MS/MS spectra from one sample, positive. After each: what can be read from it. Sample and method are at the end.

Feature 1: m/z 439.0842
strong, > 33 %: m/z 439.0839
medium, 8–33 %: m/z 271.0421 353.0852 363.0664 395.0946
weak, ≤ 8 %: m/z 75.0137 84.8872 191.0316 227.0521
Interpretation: Ion C17H20NaO12+, likely [M+Na]+ of C17H20O12; structure open. Estimated probability 0.96. Observed at 4.7 min.
Assigned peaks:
  m/z 439.0839 C17H20NaO12+ (precursor)
  m/z 395.0946 C16H20NaO10+ (CO2 lost)
  m/z 353.0852 C14H18NaO9+ (C3H2O3 lost)
  m/z 271.0421 C9H12NaO8+
  m/z 227.0521 C8H12NaO6+
  m/z 191.0316 C8H8NaO4+

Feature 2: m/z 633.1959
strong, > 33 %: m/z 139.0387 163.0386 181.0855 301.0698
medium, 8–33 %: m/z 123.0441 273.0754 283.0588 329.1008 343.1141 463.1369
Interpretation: Ion C34H33O12+, likely [M+H]+ of C34H32O12; structure open. Estimated probability 0.97. Observed at 4.7 min.
Assigned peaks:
  m/z 463.1369 C26H23O8+
  m/z 329.1008 C18H17O6+
  m/z 301.0698 C16H13O6+
  m/z 273.0754 C15H13O5+
  m/z 181.0855 C10H13O3+
  m/z 163.0386 C9H7O3+
  m/z 139.0387 C7H7O3+
  m/z 123.0441 C7H7O2+

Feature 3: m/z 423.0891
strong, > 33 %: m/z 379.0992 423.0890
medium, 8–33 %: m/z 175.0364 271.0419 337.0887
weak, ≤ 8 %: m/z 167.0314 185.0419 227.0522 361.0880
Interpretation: Ion C17H20NaO11+, likely [M+Na]+ of C17H20O11; structure open. Estimated probability 0.99. Observed at 4.7 min.
Assigned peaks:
  m/z 423.0890 C17H20NaO11+ (precursor)
  m/z 379.0992 C16H20NaO9+ (CO2 lost)
  m/z 337.0887 C14H18NaO8+ (C3H2O3 lost)
  m/z 271.0419 C9H12NaO8+
  m/z 227.0522 C8H12NaO6+
  m/z 175.0364 C8H8NaO3+
Ranked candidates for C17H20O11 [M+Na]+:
  COC(=O)c1ccccc1OC1OC(COC(=O)CC(=O)O)C(O)C(O)C1O (in silico) 0.21
  something else 0.79

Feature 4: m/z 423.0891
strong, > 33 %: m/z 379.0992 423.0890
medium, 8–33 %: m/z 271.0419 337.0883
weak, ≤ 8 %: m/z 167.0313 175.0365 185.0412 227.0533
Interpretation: Ion C17H20NaO11+, likely [M+Na]+ of C17H20O11; structure open. Likely class: Organooxygen compounds. Estimated probability 0.99. Observed at 4.8 min.
Assigned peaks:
  m/z 423.0890 C17H20NaO11+ (precursor)
  m/z 379.0992 C16H20NaO9+ (CO2 lost)
  m/z 337.0883 C14H18NaO8+ (C3H2O3 lost)
  m/z 271.0419 C9H12NaO8+
  m/z 227.0533 C8H12NaO6+
  m/z 175.0365 C8H8NaO3+
Ranked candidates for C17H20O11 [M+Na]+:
  COC(=O)c1ccccc1OC1OC(COC(=O)CC(=O)O)C(O)C(O)C1O (in silico) 0.21
  something else 0.79

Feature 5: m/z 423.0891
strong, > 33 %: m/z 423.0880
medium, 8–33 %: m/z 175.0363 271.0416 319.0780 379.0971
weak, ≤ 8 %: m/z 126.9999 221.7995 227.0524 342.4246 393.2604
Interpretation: Ion C17H20NaO11+, likely [M+Na]+ of C17H20O11; structure open. Estimated probability 0.94. Observed at 4.6 min.
Assigned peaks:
  m/z 423.0880 C17H20NaO11+ (precursor)
  m/z 319.0780 C14H16NaO7+
  m/z 271.0416 C9H12NaO8+
  m/z 227.0524 C8H12NaO6+
  m/z 175.0363 C8H8NaO3+
  m/z 126.9999 C3H4NaO4+

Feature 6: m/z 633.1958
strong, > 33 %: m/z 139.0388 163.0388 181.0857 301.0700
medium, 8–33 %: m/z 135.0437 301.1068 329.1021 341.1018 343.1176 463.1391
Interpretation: Ion C34H33O12+, likely [M+H]+ of C34H32O12; structure open. Estimated probability 0.96. Observed at 4.8 min.
Assigned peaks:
  m/z 463.1391 C26H23O8+
  m/z 343.1176 C19H19O6+
  m/z 341.1018 C19H17O6+
  m/z 329.1021 C18H17O6+
  m/z 301.1068 C17H17O5+
  m/z 301.0700 C16H13O6+
  m/z 181.0857 C10H13O3+
  m/z 163.0388 C9H7O3+
  m/z 139.0388 C7H7O3+
  m/z 135.0437 C8H7O2+

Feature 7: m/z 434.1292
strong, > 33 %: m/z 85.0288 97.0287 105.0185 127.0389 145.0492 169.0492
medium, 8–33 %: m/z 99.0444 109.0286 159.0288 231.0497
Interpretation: Composition C17H24NO12+; not identified further. Estimated probability 0.99. Observed at 4.6 min.
Assigned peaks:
  m/z 231.0497 C9H11O7+
  m/z 169.0492 C8H9O4+
  m/z 159.0288 C6H7O5+
  m/z 145.0492 C6H9O4+
  m/z 127.0389 C6H7O3+
  m/z 109.0286 C6H5O2+
  m/z 105.0185 C3H5O4+
  m/z 99.0444 C5H7O2+
  m/z 97.0287 C5H5O2+
  m/z 85.0288 C4H5O2+

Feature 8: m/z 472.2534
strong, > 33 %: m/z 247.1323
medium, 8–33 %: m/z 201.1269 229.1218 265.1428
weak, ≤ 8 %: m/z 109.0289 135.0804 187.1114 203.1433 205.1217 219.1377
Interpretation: Ion C23H38NO9+, likely [M+NH4]+ of C23H34O9; structure open. Likely class: Prenol lipids. Estimated probability 0.97. Observed at 4.6 min.
Assigned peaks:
  m/z 265.1428 C15H21O4+
  m/z 247.1323 C15H19O3+
  m/z 229.1218 C15H17O2+
  m/z 205.1217 C13H17O2+
  m/z 201.1269 C14H17O+
  m/z 187.1114 C13H15O+

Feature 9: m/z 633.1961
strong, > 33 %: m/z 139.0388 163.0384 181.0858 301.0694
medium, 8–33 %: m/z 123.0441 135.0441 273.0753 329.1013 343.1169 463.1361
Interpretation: Ion C34H33O12+, likely [M+H]+ of C34H32O12; structure open. Estimated probability 0.97. Observed at 4.8 min.
Assigned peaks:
  m/z 343.1169 C19H19O6+
  m/z 329.1013 C18H17O6+
  m/z 301.0694 C16H13O6+
  m/z 273.0753 C15H13O5+
  m/z 181.0858 C10H13O3+
  m/z 163.0384 C9H7O3+
  m/z 139.0388 C7H7O3+
  m/z 135.0441 C8H7O2+
  m/z 123.0441 C7H7O2+

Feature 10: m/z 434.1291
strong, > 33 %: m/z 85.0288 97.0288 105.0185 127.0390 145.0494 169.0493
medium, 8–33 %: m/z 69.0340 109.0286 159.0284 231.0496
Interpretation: Composition C17H24NO12+; not identified further. Estimated probability 0.99. Observed at 4.7 min.
Assigned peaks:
  m/z 231.0496 C9H11O7+
  m/z 169.0493 C8H9O4+
  m/z 159.0284 C6H7O5+
  m/z 145.0494 C6H9O4+
  m/z 127.0390 C6H7O3+
  m/z 109.0286 C6H5O2+
  m/z 105.0185 C3H5O4+
  m/z 97.0288 C5H5O2+
  m/z 85.0288 C4H5O2+
  m/z 69.0340 C4H5O+

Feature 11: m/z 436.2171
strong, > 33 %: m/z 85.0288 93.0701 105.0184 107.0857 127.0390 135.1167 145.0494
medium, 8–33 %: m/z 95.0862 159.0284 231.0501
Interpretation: Ion C19H34NO10+, likely [M+NH4]+ of C19H30O10; structure open. Estimated probability 0.99. Observed at 4.5 min.
Assigned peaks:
  m/z 231.0501 C9H11O7+
  m/z 159.0284 C6H7O5+
  m/z 145.0494 C6H9O4+
  m/z 135.1167 C10H15+
  m/z 127.0390 C6H7O3+
  m/z 107.0857 C8H11+
  m/z 105.0184 C3H5O4+
  m/z 95.0862 C7H11+
  m/z 93.0701 C7H9+
  m/z 85.0288 C4H5O2+
Ranked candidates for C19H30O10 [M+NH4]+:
  CC(C)C1=CC(OC2OC(COC(=O)CC(=O)O)C(O)C(O)C2O)C(C)(O)CC1 0.11
  CC(C)C1=C(OC2OC(COC(=O)CC(=O)O)C(O)C(O)C2O)CC(C)(O)CC1 0.04
  something else 0.85

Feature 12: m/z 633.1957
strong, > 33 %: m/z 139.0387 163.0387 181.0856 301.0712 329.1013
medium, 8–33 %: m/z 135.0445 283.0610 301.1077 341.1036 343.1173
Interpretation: Ion C34H33O12+, likely [M+H]+ of C34H32O12; structure open. Estimated probability 0.97. Observed at 4.7 min.
Assigned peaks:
  m/z 343.1173 C19H19O6+
  m/z 341.1036 C19H17O6+
  m/z 329.1013 C18H17O6+
  m/z 301.1077 C17H17O5+
  m/z 301.0712 C16H13O6+
  m/z 283.0610 C16H11O5+
  m/z 181.0856 C10H13O3+
  m/z 163.0387 C9H7O3+
  m/z 139.0387 C7H7O3+
  m/z 135.0445 C8H7O2+

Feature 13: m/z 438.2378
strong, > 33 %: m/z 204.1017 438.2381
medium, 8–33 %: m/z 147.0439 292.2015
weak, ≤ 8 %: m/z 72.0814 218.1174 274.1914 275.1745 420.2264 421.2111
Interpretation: Formula C25H31N3O4, ion [M+H]+. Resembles Dicoumaroyl Spermidine (C(=O)(C=Cc1ccc(O)cc1)NCCCNCCCCNC(=O)C=Cc1ccc(O)cc1) but not peak for peak; possibly an isomer. Compound class: Benzene and substituted derivatives. Observed at 4.3 min.
Assigned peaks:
  m/z 438.2381 C25H32N3O4+ (precursor)
  m/z 421.2111 C25H29N2O4+ (NH3 lost)
  m/z 420.2264 C25H30N3O3+ (H2O lost)
  m/z 292.2015 C16H26N3O2+
  m/z 275.1745 C16H23N2O2+
  m/z 274.1914 C16H24N3O+
  m/z 204.1017 C12H14NO2+
  m/z 147.0439 C9H7O2+
  m/z 72.0814 C4H10N+

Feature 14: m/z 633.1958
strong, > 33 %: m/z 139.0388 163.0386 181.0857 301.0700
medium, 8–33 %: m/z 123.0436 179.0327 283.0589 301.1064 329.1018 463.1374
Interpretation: Ion C34H33O12+, likely [M+H]+ of C34H32O12; structure open. Estimated probability 0.97. Observed at 4.7 min.
Assigned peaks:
  m/z 463.1374 C26H23O8+
  m/z 329.1018 C18H17O6+
  m/z 301.1064 C17H17O5+
  m/z 301.0700 C16H13O6+
  m/z 181.0857 C10H13O3+
  m/z 163.0386 C9H7O3+
  m/z 139.0388 C7H7O3+
  m/z 123.0436 C7H7O2+

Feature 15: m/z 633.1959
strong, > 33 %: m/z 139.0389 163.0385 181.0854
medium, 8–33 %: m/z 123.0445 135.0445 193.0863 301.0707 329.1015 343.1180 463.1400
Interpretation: Ion C34H33O12+, likely [M+H]+ of C34H32O12; structure open. Estimated probability 0.97. Observed at 4.8 min.
Assigned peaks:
  m/z 463.1400 C26H23O8+
  m/z 343.1180 C19H19O6+
  m/z 329.1015 C18H17O6+
  m/z 301.0707 C16H13O6+
  m/z 193.0863 C11H13O3+
  m/z 181.0854 C10H13O3+
  m/z 163.0385 C9H7O3+
  m/z 139.0389 C7H7O3+
  m/z 135.0445 C8H7O2+
  m/z 123.0445 C7H7O2+

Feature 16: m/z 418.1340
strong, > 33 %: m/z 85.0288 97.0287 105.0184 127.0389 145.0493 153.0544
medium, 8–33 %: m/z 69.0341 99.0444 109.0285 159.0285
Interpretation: Ion C17H24NO11+, likely [M+NH4]+ of C17H20O11; structure open. Likely class: Organooxygen compounds. Estimated probability 0.98. Observed at 4.7 min.
Assigned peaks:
  m/z 159.0285 C6H7O5+
  m/z 153.0544 C8H9O3+
  m/z 145.0493 C6H9O4+
  m/z 127.0389 C6H7O3+
  m/z 109.0285 C6H5O2+
  m/z 105.0184 C3H5O4+
  m/z 99.0444 C5H7O2+
  m/z 97.0287 C5H5O2+
  m/z 85.0288 C4H5O2+
  m/z 69.0341 C4H5O+
Ranked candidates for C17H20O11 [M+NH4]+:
  COC(=O)c1ccccc1OC1OC(COC(=O)CC(=O)O)C(O)C(O)C1O (in silico) 0.11
  something else 0.89

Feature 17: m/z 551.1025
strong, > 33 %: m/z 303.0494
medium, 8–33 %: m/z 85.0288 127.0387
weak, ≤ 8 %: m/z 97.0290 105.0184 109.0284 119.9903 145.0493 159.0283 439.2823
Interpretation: Putatively Quercetin 3-O-malonylglucoside (C24H22O15, [M+H]+): O=C(O)CC(=O)OCC1OC(Oc2c(-c3ccc(O)c(O)c3)oc3cc(O)cc(O)c3c2=O)C(O)C(O)C1O A positional isomer or stereoisomer could give the same spectrum. Observed at 4.7 min.
Assigned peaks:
  m/z 303.0494 C15H11O7+
  m/z 159.0283 C6H7O5+
  m/z 145.0493 C6H9O4+
  m/z 127.0387 C6H7O3+
  m/z 109.0284 C6H5O2+
  m/z 105.0184 C3H5O4+
  m/z 97.0290 C5H5O2+
  m/z 85.0288 C4H5O2+

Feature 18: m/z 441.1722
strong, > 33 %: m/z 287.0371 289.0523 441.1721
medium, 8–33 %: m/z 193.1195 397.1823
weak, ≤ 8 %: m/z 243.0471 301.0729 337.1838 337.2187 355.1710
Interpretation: Ion C19H30NaO10+, likely [M+Na]+ of C19H30O10; structure open. Estimated probability 0.96. Observed at 4.7 min.
Assigned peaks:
  m/z 441.1721 C19H30NaO10+ (precursor)
  m/z 397.1823 C18H30NaO8+ (CO2 lost)
  m/z 289.0523 C9H14NaO9+
  m/z 287.0371 C9H12NaO9+
  m/z 243.0471 C8H12NaO7+
  m/z 193.1195 C10H18NaO2+

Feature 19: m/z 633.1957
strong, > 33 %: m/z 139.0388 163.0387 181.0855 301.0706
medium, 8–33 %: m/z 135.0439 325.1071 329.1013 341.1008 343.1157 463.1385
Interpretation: Ion C34H33O12+, likely [M+H]+ of C34H32O12; structure open. Estimated probability 0.97. Observed at 4.6 min.
Assigned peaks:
  m/z 463.1385 C26H23O8+
  m/z 341.1008 C19H17O6+
  m/z 329.1013 C18H17O6+
  m/z 325.1071 C19H17O5+
  m/z 301.0706 C16H13O6+
  m/z 181.0855 C10H13O3+
  m/z 163.0387 C9H7O3+
  m/z 139.0388 C7H7O3+
  m/z 135.0439 C8H7O2+

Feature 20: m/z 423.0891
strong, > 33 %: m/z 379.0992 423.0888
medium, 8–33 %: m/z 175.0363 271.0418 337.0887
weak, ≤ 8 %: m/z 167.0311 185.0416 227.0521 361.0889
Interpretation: Ion C17H20NaO11+, likely [M+Na]+ of C17H20O11; structure open. Likely class: Organooxygen compounds. Estimated probability 0.99. Observed at 4.7 min.
Assigned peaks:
  m/z 423.0888 C17H20NaO11+ (precursor)
  m/z 379.0992 C16H20NaO9+ (CO2 lost)
  m/z 337.0887 C14H18NaO8+ (C3H2O3 lost)
  m/z 271.0418 C9H12NaO8+
  m/z 227.0521 C8H12NaO6+
  m/z 175.0363 C8H8NaO3+
Ranked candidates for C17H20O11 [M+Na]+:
  COC(=O)c1ccccc1OC1OC(COC(=O)CC(=O)O)C(O)C(O)C1O (in silico) 0.21
  something else 0.79

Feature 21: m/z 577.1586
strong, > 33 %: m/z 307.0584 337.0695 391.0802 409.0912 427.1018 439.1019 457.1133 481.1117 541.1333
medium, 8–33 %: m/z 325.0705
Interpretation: Composition C27H29O14+; not identified further. Estimated probability 1.00. Observed at 4.7 min.
Assigned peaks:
  m/z 541.1333 C27H25O12+ (2 H2O lost)
  m/z 481.1117 C25H21O10+ (C2H8O4 lost)
  m/z 457.1133 C23H21O10+
  m/z 439.1019 C23H19O9+
  m/z 427.1018 C22H19O9+
  m/z 409.0912 C22H17O8+
  m/z 337.0695 C19H13O6+
  m/z 325.0705 C18H13O6+
Ranked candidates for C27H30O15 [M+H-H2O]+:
  Vicenin 2, O=c1cc(-c2ccc(O)cc2)oc2c(C3OC(CO)C(O)C(O)C3O)c(O)c(C3OC(CO)C(O)C(O)C3O)c(O)c12 0.20
  O=c1c(-c2ccc(O)cc2)coc2c(C3OC(CO)C(O)C(O)C3O)c(O)c(C3OC(CO)C(O)C(O)C3O)c(O)c12 0.06
  something else 0.74

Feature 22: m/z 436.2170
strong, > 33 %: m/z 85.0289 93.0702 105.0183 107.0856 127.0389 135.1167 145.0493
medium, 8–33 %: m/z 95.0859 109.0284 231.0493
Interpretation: Ion C19H34NO10+, likely [M+NH4]+ of C19H30O10; structure open. Estimated probability 0.99. Observed at 4.6 min.
Assigned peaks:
  m/z 231.0493 C9H11O7+
  m/z 145.0493 C6H9O4+
  m/z 135.1167 C10H15+
  m/z 127.0389 C6H7O3+
  m/z 109.0284 C6H5O2+
  m/z 107.0856 C8H11+
  m/z 105.0183 C3H5O4+
  m/z 95.0859 C7H11+
  m/z 93.0702 C7H9+
  m/z 85.0289 C4H5O2+
Ranked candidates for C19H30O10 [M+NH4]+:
  CC(C)C1=CC(OC2OC(COC(=O)CC(=O)O)C(O)C(O)C2O)C(C)(O)CC1 0.11
  CC(C)C1=C(OC2OC(COC(=O)CC(=O)O)C(O)C(O)C2O)CC(C)(O)CC1 0.04
  something else 0.85

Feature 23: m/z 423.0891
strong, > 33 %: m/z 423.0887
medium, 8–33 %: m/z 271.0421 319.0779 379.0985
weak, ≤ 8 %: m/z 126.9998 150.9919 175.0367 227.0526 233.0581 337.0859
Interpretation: Ion C17H20NaO11+, likely [M+Na]+ of C17H20O11; structure open. Estimated probability 0.95. Observed at 4.6 min.
Assigned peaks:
  m/z 423.0887 C17H20NaO11+ (precursor)
  m/z 379.0985 C16H20NaO9+ (CO2 lost)
  m/z 319.0779 C14H16NaO7+
  m/z 271.0421 C9H12NaO8+
  m/z 227.0526 C8H12NaO6+
  m/z 175.0367 C8H8NaO3+
  m/z 126.9998 C3H4NaO4+

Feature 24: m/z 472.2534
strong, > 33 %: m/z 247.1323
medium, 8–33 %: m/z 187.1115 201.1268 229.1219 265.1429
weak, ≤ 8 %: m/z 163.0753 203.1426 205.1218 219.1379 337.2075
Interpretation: Ion C23H38NO9+, likely [M+NH4]+ of C23H34O9; structure open. Likely class: Prenol lipids. Estimated probability 0.97. Observed at 4.6 min.
Assigned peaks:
  m/z 265.1429 C15H21O4+
  m/z 247.1323 C15H19O3+
  m/z 229.1219 C15H17O2+
  m/z 219.1379 C14H19O2+
  m/z 205.1218 C13H17O2+
  m/z 201.1268 C14H17O+
  m/z 187.1115 C13H15O+

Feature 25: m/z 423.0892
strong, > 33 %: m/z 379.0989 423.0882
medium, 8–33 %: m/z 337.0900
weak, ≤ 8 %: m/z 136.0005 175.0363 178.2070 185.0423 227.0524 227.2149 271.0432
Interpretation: Ion C17H20NaO11+, likely [M+Na]+ of C17H20O11; structure open. Likely class: Organooxygen compounds. Estimated probability 0.97. Observed at 4.8 min.
Assigned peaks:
  m/z 423.0882 C17H20NaO11+ (precursor)
  m/z 379.0989 C16H20NaO9+ (CO2 lost)
  m/z 337.0900 C14H18NaO8+ (C3H2O3 lost)
  m/z 271.0432 C9H12NaO8+
  m/z 227.0524 C8H12NaO6+
  m/z 185.0423 C6H10NaO5+
  m/z 175.0363 C8H8NaO3+
Ranked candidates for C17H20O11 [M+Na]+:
  COC(=O)c1ccccc1OC1OC(COC(=O)CC(=O)O)C(O)C(O)C1O (in silico) 0.21
  something else 0.79

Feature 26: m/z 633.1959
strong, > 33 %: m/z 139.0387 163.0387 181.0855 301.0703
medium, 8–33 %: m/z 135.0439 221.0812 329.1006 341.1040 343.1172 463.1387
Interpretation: Ion C34H33O12+, likely [M+H]+ of C34H32O12; structure open. Estimated probability 0.96. Observed at 4.7 min.
Assigned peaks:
  m/z 463.1387 C26H23O8+
  m/z 343.1172 C19H19O6+
  m/z 341.1040 C19H17O6+
  m/z 329.1006 C18H17O6+
  m/z 301.0703 C16H13O6+
  m/z 221.0812 C12H13O4+
  m/z 181.0855 C10H13O3+
  m/z 163.0387 C9H7O3+
  m/z 139.0387 C7H7O3+
  m/z 135.0439 C8H7O2+

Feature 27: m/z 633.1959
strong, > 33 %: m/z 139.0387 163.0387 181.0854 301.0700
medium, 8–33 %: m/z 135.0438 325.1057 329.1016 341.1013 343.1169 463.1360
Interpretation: Ion C34H33O12+, likely [M+H]+ of C34H32O12; structure open. Estimated probability 0.97. Observed at 4.6 min.
Assigned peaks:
  m/z 343.1169 C19H19O6+
  m/z 341.1013 C19H17O6+
  m/z 329.1016 C18H17O6+
  m/z 325.1057 C19H17O5+
  m/z 301.0700 C16H13O6+
  m/z 181.0854 C10H13O3+
  m/z 163.0387 C9H7O3+
  m/z 139.0387 C7H7O3+
  m/z 135.0438 C8H7O2+

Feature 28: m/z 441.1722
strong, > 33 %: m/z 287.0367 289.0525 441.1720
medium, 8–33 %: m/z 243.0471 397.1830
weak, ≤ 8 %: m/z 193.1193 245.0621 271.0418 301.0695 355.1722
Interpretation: Ion C19H30NaO10+, likely [M+Na]+ of C19H30O10; structure open. Estimated probability 0.99. Observed at 4.6 min.
Assigned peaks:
  m/z 441.1720 C19H30NaO10+ (precursor)
  m/z 397.1830 C18H30NaO8+ (CO2 lost)
  m/z 289.0525 C9H14NaO9+
  m/z 287.0367 C9H12NaO9+
  m/z 243.0471 C8H12NaO7+

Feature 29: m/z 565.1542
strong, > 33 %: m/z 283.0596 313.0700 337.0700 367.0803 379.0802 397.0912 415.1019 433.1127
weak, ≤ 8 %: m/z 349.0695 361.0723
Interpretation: Ion C26H29O14+, likely [M+H]+ of C26H28O14; structure open. Estimated probability 0.96. Observed at 4.3 min.
Assigned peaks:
  m/z 433.1127 C21H21O10+
  m/z 415.1019 C21H19O9+
  m/z 397.0912 C21H17O8+
  m/z 367.0803 C20H15O7+
  m/z 337.0700 C19H13O6+
  m/z 313.0700 C17H13O6+
  m/z 283.0596 C16H11O5+
Ranked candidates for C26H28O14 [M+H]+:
  O=c1cc(-c2ccc(O)cc2)oc2c(C3OC(CO)C(O)C(O)C3OC3OCC(O)C(O)C3O)c(O)cc(O)c12 0.34
  Isovitexin 2''-O-arabinoside, O=c1cc(-c2ccc(O)cc2)oc2cc(O)c(C3OC(CO)C(O)C(O)C3OC3OCC(O)C(O)C3O)c(O)c12 0.13
  something else 0.53

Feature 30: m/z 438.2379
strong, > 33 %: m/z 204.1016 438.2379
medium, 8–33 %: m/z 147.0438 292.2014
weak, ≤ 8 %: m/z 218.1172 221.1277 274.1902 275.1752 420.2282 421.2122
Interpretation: Formula C25H31N3O4, ion [M+H]+. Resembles Dicoumaroyl Spermidine (O=C(C=Cc1ccc(O)cc1)NCCCCNCCCNC(=O)C=Cc1ccc(O)cc1) but not peak for peak; possibly an isomer. (Benzenoids > Benzene and substituted derivatives). Observed at 4.3 min.
Assigned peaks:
  m/z 438.2379 C25H32N3O4+ (precursor)
  m/z 421.2122 C25H29N2O4+ (NH3 lost)
  m/z 420.2282 C25H30N3O3+ (H2O lost)
  m/z 292.2014 C16H26N3O2+
  m/z 275.1752 C16H23N2O2+
  m/z 221.1277 C12H17N2O2+
  m/z 204.1016 C12H14NO2+
  m/z 147.0438 C9H7O2+

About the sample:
Source: Cola nitida
Acquired on: Orbitrap Fusion
Material: stem
Setting: botanical garden, adult live plants
Dataset: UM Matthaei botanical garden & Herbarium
